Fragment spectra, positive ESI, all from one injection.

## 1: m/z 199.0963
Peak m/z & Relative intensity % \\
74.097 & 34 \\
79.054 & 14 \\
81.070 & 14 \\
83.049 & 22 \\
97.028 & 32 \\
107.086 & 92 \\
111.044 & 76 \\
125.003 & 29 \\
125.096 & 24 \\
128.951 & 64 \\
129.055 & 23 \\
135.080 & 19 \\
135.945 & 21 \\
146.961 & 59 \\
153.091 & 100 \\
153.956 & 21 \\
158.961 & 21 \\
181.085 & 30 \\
Composition C10H15O4+; not identified further. tR 164 s.
Annotated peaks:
  79.054 C6H7+
  81.070 C6H9+
  83.049 C5H7O+
  97.028 C5H5O2+
  107.086 C8H11+
  111.044 C6H7O2+
  125.096 C8H13O+
  129.055 C6H9O3+
  135.080 C9H11O+
  153.091 C9H13O2+
  181.085 C10H13O3+

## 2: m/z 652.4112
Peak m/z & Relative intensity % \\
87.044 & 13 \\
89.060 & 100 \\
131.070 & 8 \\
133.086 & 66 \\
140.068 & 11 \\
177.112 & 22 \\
Level 3: C28H58O15 | [M+NH4]+ | HO-PEG14-OH or isomer | OCCOCCOCCOCCOCCOCCOCCOCCOCCOCCOCCOCCOCCOCCO. tR 188 s.
Annotated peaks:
  87.044 C4H7O2+
  89.060 C4H9O2+
  131.070 C6H11O3+
  133.086 C6H13O3+
  177.112 C8H17O4+

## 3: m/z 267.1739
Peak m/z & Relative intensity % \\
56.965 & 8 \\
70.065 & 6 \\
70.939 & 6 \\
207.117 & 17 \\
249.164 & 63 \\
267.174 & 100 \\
Composition C19H23O+; not identified further. tR 177 s.
Annotated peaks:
  207.117 C16H15+
  249.164 C19H21+
  267.174 precursor

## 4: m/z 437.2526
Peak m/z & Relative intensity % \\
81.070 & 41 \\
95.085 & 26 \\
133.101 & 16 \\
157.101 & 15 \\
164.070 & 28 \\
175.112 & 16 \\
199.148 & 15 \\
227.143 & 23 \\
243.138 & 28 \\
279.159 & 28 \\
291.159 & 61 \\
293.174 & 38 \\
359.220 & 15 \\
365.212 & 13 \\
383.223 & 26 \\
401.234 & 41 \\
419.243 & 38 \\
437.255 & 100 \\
Composition C24H37O7+; not identified further. tR 212 s.
Annotated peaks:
  81.070 C6H9+
  95.085 C7H11+
  133.101 C10H13+
  157.101 C12H13+
  175.112 C12H15O+
  199.148 C15H19+
  227.143 C16H19O+
  243.138 C16H19O2+
  279.159 C16H23O4+
  291.159 C17H23O4+
  293.174 C17H25O4+
  359.220 C22H31O4+
  365.212 C24H29O3+
  419.243 C24H35O6+
  437.255 precursor

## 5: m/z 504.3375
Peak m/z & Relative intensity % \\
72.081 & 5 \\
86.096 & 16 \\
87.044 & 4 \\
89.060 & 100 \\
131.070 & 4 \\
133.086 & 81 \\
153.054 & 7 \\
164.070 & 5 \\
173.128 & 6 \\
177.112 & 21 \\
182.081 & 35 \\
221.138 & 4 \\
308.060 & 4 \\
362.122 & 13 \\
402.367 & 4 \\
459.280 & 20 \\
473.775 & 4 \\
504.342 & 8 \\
Composition C22H50NO11+; not identified further. Class: Organooxygen compounds. tR 165 s.
Annotated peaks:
  87.044 C4H7O2+
  89.060 C4H9O2+
  133.086 C6H13O3+
  153.054 C8H9O3+
  164.070 C9H10NO2+
  177.112 C8H17O4+
  182.081 C9H12NO3+
  221.138 C10H21O5+
  459.280 C20H43O11+
  504.342 precursor

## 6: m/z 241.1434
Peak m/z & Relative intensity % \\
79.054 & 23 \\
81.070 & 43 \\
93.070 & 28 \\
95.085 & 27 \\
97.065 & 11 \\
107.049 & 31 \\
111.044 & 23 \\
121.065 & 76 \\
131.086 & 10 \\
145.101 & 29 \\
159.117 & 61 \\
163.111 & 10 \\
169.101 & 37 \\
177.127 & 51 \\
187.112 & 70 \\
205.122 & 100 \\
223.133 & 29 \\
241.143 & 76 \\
Likely formula C13H20O4 ([M+H]+, ion C13H21O4+). tR 177 s.
Annotated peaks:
  79.054 C6H7+
  81.070 C6H9+
  93.070 C7H9+
  95.085 C7H11+
  97.065 C6H9O+
  107.049 C7H7O+
  111.044 C6H7O2+
  121.065 C8H9O+
  131.086 C10H11+
  145.101 C11H13+
  159.117 C12H15+
  163.111 C11H15O+
  169.101 C13H13+
  177.127 C12H17O+
  187.112 C13H15O+
  205.122 C13H17O2+
  223.133 C13H19O3+
  241.143 precursor

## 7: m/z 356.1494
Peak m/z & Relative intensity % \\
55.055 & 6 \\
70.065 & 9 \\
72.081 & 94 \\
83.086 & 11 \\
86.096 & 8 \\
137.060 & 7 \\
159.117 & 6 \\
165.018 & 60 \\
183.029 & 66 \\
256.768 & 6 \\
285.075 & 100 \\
Likely formula C20H21NO5 ([M+H]+, ion C20H22NO5+). tR 199 s.
Annotated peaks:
  55.055 C4H7+
  70.065 C4H8N+
  72.081 C4H10N+
  83.086 C6H11+
  86.096 C5H12N+
  137.060 C8H9O2+
  159.117 C12H15+
  165.018 C8H5O4+
  183.029 C8H7O5+
  285.075 C16H13O5+

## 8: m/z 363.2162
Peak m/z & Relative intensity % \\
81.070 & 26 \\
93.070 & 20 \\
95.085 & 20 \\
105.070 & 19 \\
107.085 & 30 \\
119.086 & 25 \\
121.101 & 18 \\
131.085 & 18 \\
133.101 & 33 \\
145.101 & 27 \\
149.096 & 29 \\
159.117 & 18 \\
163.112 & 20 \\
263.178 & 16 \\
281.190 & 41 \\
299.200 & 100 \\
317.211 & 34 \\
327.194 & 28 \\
Likely formula C21H30O5 ([M+H]+, ion C21H31O5+). tR 207 s.
Annotated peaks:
  81.070 C6H9+
  93.070 C7H9+
  95.085 C7H11+
  105.070 C8H9+
  107.085 C8H11+
  119.086 C9H11+
  121.101 C9H13+
  131.085 C10H11+
  133.101 C10H13+
  145.101 C11H13+
  149.096 C10H13O+
  159.117 C12H15+
  163.112 C11H15O+
  263.178 C20H23+
  281.190 C20H25O+
  299.200 C20H27O2+
  317.211 C20H29O3+
  327.194 C21H27O3+

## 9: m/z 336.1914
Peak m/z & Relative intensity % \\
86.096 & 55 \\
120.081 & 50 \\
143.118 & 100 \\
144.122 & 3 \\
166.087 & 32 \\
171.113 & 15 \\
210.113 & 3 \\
Likely formula C17H25N3O4 ([M+H]+, ion C17H26N3O4+). tR 180 s.
Structure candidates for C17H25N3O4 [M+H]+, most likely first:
  20% Gly-Leu-Phe, CC(C)CC(NC(=O)CN)C(=O)NC(Cc1ccccc1)C(=O)O
  5% Leu-Gly-Phe, CC(C)CC(N)C(=O)NCC(=O)NC(Cc1ccccc1)C(=O)O
  4% Val-Ala-Phe, CC(NC(=O)C(N)C(C)C)C(=O)NC(Cc1ccccc1)C(=O)O
  71% not listed
Annotated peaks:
  86.096 C5H12N+
  120.081 C8H10N+
  143.118 C7H15N2O+
  166.087 C9H12NO2+
  171.113 C8H15N2O2+

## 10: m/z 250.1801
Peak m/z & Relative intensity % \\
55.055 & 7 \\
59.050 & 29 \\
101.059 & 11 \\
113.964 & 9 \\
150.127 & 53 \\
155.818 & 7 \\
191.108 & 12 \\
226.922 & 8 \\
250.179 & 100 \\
Composition C15H24NO2+; not identified further. tR 171 s.
Annotated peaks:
  55.055 C4H7+
  59.050 C3H7O+
  101.059 C5H9O2+
  150.127 C10H16N+
  250.179 precursor

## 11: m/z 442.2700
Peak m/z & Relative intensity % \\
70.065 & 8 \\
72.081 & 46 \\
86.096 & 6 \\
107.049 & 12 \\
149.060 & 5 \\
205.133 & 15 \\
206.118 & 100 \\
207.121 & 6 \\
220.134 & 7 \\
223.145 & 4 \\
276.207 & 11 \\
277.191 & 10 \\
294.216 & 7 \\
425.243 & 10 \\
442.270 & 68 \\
Likely formula C25H35N3O4 ([M+H]+, ion C25H36N3O4+). Class: Phenols. tR 169 s.
Structure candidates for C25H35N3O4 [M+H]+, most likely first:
  17% NCCCCN(CCCNC(=O)CCc1ccc(O)cc1)C(=O)CCc1ccc(O)cc1 (in silico)
  3% O=C(CCc1ccc(O)cc1)NCCCCNCCCNC(=O)CCc1ccc(O)cc1 (in silico)
  80% not listed
Annotated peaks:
  70.065 C4H8N+
  72.081 C4H10N+
  86.096 C5H12N+
  107.049 C7H7O+
  149.060 C9H9O2+
  205.133 C12H17N2O+
  206.118 C12H16NO2+
  220.134 C13H18NO2+
  223.145 C12H19N2O2+
  276.207 C16H26N3O+
  277.191 C16H25N2O2+
  425.243 C25H33N2O4+
  442.270 precursor

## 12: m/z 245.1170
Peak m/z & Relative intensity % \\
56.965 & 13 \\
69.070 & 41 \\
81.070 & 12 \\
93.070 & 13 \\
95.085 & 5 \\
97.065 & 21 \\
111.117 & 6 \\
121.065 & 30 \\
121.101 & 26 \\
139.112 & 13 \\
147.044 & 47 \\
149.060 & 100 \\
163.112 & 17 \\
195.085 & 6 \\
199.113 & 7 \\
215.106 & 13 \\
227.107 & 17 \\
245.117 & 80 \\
Composition C15H17O3+; not identified further. tR 202 s.
Annotated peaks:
  69.070 C5H9+
  81.070 C6H9+
  93.070 C7H9+
  95.085 C7H11+
  97.065 C6H9O+
  121.065 C8H9O+
  121.101 C9H13+
  147.044 C9H7O2+
  149.060 C9H9O2+
  163.112 C11H15O+
  199.113 C14H15O+
  215.106 C14H15O2+
  227.107 C15H15O2+
  245.117 precursor

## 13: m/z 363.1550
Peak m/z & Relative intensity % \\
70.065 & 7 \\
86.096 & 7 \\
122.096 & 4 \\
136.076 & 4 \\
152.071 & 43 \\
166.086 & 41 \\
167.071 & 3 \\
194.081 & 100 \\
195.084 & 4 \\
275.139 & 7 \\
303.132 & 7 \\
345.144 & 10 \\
Best ion formula, uncertain: C18H23N2O6+. tR 176 s.
Annotated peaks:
  70.065 C4H8N+
  86.096 C5H12N+
  136.076 C8H10NO+
  152.071 C8H10NO2+
  166.086 C9H12NO2+
  194.081 C10H12NO3+
  275.139 C15H19N2O3+
  345.144 C18H21N2O5+

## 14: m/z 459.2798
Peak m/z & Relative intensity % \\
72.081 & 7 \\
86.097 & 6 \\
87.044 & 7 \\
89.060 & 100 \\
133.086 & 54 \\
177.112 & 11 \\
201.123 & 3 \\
decaethylene glycol, OCCOCCOCCOCCOCCOCCOCCOCCOCCOCCO; C20H42O11, [M+H]+. No standard was run. Class: Organooxygen compounds. tR 164 s.
Structure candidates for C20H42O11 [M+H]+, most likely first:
  91% decaethylene glycol, OCCOCCOCCOCCOCCOCCOCCOCCOCCOCCO
  9% not listed
Annotated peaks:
  87.044 C4H7O2+
  89.060 C4H9O2+
  133.086 C6H13O3+
  177.112 C8H17O4+

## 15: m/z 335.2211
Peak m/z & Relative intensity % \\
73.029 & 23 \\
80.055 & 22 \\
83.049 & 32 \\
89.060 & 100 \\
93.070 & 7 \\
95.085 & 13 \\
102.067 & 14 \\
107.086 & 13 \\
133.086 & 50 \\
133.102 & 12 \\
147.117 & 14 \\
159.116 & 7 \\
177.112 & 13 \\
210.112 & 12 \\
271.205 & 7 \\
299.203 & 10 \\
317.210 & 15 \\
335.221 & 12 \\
Composition C20H31O4+; not identified further. tR 186 s.
Annotated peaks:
  73.029 C3H5O2+
  83.049 C5H7O+
  93.070 C7H9+
  95.085 C7H11+
  107.086 C8H11+
  133.102 C10H13+
  147.117 C11H15+
  159.116 C12H15+
  271.205 C19H27O+
  317.210 C20H29O3+
  335.221 precursor

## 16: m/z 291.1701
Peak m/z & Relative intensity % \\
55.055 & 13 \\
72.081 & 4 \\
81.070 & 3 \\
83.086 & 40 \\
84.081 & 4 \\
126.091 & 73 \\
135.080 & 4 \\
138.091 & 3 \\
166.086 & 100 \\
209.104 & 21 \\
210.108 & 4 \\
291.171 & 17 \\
Best ion formula, uncertain: C16H23N2O3+. tR 188 s.
Annotated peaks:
  55.055 C4H7+
  83.086 C6H11+
  84.081 C5H10N+
  126.091 C7H12NO+
  166.086 C9H12NO2+
  209.104 C11H15NO3+•
  291.171 precursor

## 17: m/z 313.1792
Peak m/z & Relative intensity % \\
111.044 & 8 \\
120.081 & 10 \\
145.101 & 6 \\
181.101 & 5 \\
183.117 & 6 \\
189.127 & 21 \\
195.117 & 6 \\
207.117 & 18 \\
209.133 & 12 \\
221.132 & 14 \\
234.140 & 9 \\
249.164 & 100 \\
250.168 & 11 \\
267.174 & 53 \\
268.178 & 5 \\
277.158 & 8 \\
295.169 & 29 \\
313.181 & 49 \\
Level 4: C20H25O3+. tR 175 s.
Annotated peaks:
  111.044 C6H7O2+
  145.101 C11H13+
  181.101 C14H13+
  183.117 C14H15+
  189.127 C13H17O+
  195.117 C15H15+
  207.117 C16H15+
  209.133 C16H17+
  221.132 C17H17+
  249.164 C19H21+
  267.174 C19H23O+
  277.158 C20H21O+
  295.169 C20H23O2+
  313.181 precursor

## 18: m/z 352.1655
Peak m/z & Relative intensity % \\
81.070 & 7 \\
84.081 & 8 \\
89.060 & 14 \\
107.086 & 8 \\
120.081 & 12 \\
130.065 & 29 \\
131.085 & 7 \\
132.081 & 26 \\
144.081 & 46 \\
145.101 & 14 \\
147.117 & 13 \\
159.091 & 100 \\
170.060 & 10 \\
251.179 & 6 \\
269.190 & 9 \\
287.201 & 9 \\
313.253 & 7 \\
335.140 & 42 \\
Formula C20H21N3O3, ion [M+H]+. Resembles Trp-Phe (O=C(NC(Cc1ccccc1)C(=O)O)C(N)Cc1c[nH]c2ccccc12) but not peak for peak; possibly an isomer. tR 191 s.
Annotated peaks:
  120.081 C8H10N+
  130.065 C9H8N+
  132.081 C9H10N+
  144.081 C10H10N+
  159.091 C10H11N2+
  170.060 C11H8NO+
  335.140 C20H19N2O3+

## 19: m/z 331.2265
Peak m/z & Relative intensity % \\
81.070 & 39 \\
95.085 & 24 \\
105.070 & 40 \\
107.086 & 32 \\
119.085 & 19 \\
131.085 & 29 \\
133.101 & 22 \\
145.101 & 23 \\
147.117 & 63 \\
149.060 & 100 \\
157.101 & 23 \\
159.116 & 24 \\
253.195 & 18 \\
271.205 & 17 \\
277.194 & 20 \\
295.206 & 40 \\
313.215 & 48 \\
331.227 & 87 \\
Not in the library, but it fragments like 9-acetyl-17-hydroxy-10,14-dimethyl-20-oxahexacyclo[11.9.0.0<2,10>.0<4,9>.0<14, 19>.0<19,21>]docosane (CC(=O)C12CCCCC1CC1C3CC4OC45CC(O)CCC5(C)C3CCC12C) offset by -56.0626 = -C4H8. So [M+H]+ of C21H30O3. The scaffold is a hypothesis. tR 180 s.
Annotated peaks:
  81.070 C6H9+
  95.085 C7H11+
  105.070 C8H9+
  107.086 C8H11+
  119.085 C9H11+
  131.085 C10H11+
  133.101 C10H13+
  145.101 C11H13+
  147.117 C11H15+
  157.101 C12H13+
  159.116 C12H15+
  253.195 C19H25+
  277.194 C21H25+
  295.206 C21H27O+
  313.215 C21H29O2+
  331.227 precursor

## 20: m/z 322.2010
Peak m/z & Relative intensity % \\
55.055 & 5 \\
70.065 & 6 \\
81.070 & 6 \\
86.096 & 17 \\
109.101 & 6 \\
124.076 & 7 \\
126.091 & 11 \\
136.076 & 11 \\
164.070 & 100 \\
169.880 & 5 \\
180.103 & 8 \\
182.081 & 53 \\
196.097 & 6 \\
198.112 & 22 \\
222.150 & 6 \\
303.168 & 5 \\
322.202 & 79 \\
Composition C18H28NO4+; not identified further. tR 179 s.
Annotated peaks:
  55.055 C4H7+
  70.065 C4H8N+
  81.070 C6H9+
  86.096 C5H12N+
  109.101 C8H13+
  124.076 C7H10NO+
  126.091 C7H12NO+
  136.076 C8H10NO+
  164.070 C9H10NO2+
  180.103 C10H14NO2+
  182.081 C9H12NO3+
  196.097 C10H14NO3+
  198.112 C10H16NO3+
  222.150 C13H20NO2+
  322.202 precursor

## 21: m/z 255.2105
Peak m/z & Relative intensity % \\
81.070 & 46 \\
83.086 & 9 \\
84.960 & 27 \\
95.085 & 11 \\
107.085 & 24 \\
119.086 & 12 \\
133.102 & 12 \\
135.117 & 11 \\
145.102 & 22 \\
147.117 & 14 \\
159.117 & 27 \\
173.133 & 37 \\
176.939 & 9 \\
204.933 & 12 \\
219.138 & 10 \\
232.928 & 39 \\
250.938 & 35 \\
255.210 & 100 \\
Composition C19H27+; not identified further. tR 179 s.
Structure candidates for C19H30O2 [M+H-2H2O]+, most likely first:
  7% CC12C=CCC1C1C(O)CC3CC(O)CCC3(C)C1CC2
  5% CC12C=CC3C(CCC4CC(O)CCC43C)C1CCC2O
  3% Cetadiol, CC12CCC3C(CC=C4CC(O)CCC43C)C1CC(O)C2
  85% not listed
Annotated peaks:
  81.070 C6H9+
  83.086 C6H11+
  95.085 C7H11+
  107.085 C8H11+
  119.086 C9H11+
  133.102 C10H13+
  135.117 C10H15+
  145.102 C11H13+
  147.117 C11H15+
  159.117 C12H15+
  173.133 C13H17+
  255.210 precursor

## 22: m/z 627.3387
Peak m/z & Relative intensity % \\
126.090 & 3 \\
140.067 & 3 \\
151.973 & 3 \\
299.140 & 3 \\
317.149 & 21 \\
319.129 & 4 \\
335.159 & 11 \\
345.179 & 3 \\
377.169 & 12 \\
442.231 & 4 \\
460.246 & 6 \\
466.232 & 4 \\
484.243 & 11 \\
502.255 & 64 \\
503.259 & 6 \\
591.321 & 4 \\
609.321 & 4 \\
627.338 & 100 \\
Likely formula C33H46N4O8 ([M+H]+, ion C33H47N4O8+). tR 209 s.
Annotated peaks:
  126.090 C7H12NO+
  317.149 C17H21N2O4+
  319.129 C16H19N2O5+
  335.159 C17H23N2O5+
  377.169 C19H25N2O6+
  466.232 C26H32N3O5+
  484.243 C26H34N3O6+
  502.255 C26H36N3O7+
  627.338 precursor

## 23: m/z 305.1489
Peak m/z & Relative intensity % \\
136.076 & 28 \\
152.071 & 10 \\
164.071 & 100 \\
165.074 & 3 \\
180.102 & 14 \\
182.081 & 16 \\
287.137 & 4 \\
Composition C16H21N2O4+; not identified further. Class: Pyridines and derivatives. tR 178 s.
Annotated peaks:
  136.076 C8H10NO+
  152.071 C8H10NO2+
  164.071 C9H10NO2+
  180.102 C10H14NO2+
  182.081 C9H12NO3+

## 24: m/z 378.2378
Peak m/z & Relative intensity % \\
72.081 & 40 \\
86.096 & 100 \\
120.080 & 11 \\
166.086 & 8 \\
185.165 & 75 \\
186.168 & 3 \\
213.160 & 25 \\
Likely formula C20H31N3O4 ([M+H]+, ion C20H32N3O4+). Class: Polypeptides. tR 182 s.
Structure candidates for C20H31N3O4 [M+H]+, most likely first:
  44% Ile-Val-Phe, CCC(C)C(N)C(=O)NC(C(=O)NC(Cc1ccccc1)C(=O)O)C(C)C
  4% Leu-Val-Phe, CC(C)CC(N)C(=O)NC(C(=O)NC(Cc1ccccc1)C(=O)O)C(C)C
  3% Val-Ile-Phe, CCC(C)C(NC(=O)C(N)C(C)C)C(=O)NC(Cc1ccccc1)C(=O)O
  49% not listed
Annotated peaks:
  72.081 C4H10N+
  86.096 C5H12N+
  120.080 C8H10N+
  166.086 C9H12NO2+
  185.165 C10H21N2O+
  213.160 C11H21N2O2+

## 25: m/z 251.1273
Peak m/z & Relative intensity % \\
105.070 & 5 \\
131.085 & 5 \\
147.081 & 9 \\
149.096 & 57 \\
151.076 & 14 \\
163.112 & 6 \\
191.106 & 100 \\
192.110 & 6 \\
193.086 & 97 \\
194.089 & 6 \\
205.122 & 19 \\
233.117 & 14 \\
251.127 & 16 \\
Likely formula C14H18O4 ([M+H]+, ion C14H19O4+). tR 194 s.
Annotated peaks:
  105.070 C8H9+
  131.085 C10H11+
  147.081 C10H11O+
  149.096 C10H13O+
  151.076 C9H11O2+
  163.112 C11H15O+
  191.106 C12H15O2+
  193.086 C11H13O3+
  205.122 C13H17O2+
  233.117 C14H17O3+
  251.127 precursor

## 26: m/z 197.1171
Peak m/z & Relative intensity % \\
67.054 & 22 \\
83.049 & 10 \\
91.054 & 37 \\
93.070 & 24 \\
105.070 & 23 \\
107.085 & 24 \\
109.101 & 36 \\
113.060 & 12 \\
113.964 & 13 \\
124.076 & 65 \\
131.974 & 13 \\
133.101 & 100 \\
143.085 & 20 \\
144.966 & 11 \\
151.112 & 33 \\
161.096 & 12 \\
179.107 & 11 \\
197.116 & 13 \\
Composition C11H17O3+; not identified further. tR 176 s.
Structure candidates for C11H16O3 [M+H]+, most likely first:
  26% Loliolide, CC1(C)CC(O)CC2(C)OC(=O)C=C12
  4% 1-oxacyclododec-9-ene-2,12-dione, O=C1CC=CCCCCCCC(=O)O1
  70% not listed
Annotated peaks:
  67.054 C5H7+
  83.049 C5H7O+
  91.054 C7H7+
  93.070 C7H9+
  105.070 C8H9+
  107.085 C8H11+
  109.101 C8H13+
  113.060 C6H9O2+
  133.101 C10H13+
  143.085 C11H11+
  151.112 C10H15O+
  161.096 C11H13O+
  179.107 C11H15O2+
  197.116 precursor

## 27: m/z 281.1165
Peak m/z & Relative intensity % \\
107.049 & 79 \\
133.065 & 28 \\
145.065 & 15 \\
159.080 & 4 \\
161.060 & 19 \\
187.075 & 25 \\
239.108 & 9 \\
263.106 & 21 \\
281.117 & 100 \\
Composition C18H17O3+; not identified further. tR 197 s.
Annotated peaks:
  107.049 C7H7O+
  133.065 C9H9O+
  145.065 C10H9O+
  159.080 C11H11O+
  161.060 C10H9O2+
  187.075 C12H11O2+
  263.106 C18H15O2+
  281.117 precursor

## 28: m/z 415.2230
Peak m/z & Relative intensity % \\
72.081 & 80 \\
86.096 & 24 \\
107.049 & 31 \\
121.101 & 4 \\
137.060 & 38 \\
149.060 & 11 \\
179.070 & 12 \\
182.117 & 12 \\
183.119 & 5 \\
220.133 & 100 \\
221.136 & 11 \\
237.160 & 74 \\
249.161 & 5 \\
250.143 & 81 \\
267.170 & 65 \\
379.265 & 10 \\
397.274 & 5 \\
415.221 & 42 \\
Likely formula C23H30N2O5 ([M+H]+, ion C23H31N2O5+). Class: Phenols. tR 200 s.
Structure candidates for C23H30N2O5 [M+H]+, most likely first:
  21% COc1cc(CCC(=O)NCCCCNC(=O)CCc2ccc(O)cc2)ccc1O (in silico)
  79% not listed
Annotated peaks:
  72.081 C4H10N+
  86.096 C5H12N+
  107.049 C7H7O+
  121.101 C9H13+
  137.060 C8H9O2+
  149.060 C9H9O2+
  179.070 C10H11O3+
  182.117 C10H16NO2+
  220.133 C13H18NO2+
  237.160 C13H21N2O2+
  250.143 C14H20NO3+
  267.170 C14H23N2O3+
  415.221 precursor

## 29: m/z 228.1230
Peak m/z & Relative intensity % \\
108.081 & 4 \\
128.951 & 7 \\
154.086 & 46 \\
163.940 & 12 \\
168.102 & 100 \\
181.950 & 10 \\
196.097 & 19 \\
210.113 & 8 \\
Composition C11H18NO4+; not identified further. tR 184 s.
Annotated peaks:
  108.081 C7H10N+
  154.086 C8H12NO2+
  168.102 C9H14NO2+
  196.097 C10H14NO3+
  210.113 C11H16NO3+

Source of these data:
Sample origin: Rattus norvegicus
MS platform: maXis
Material: feces
Method: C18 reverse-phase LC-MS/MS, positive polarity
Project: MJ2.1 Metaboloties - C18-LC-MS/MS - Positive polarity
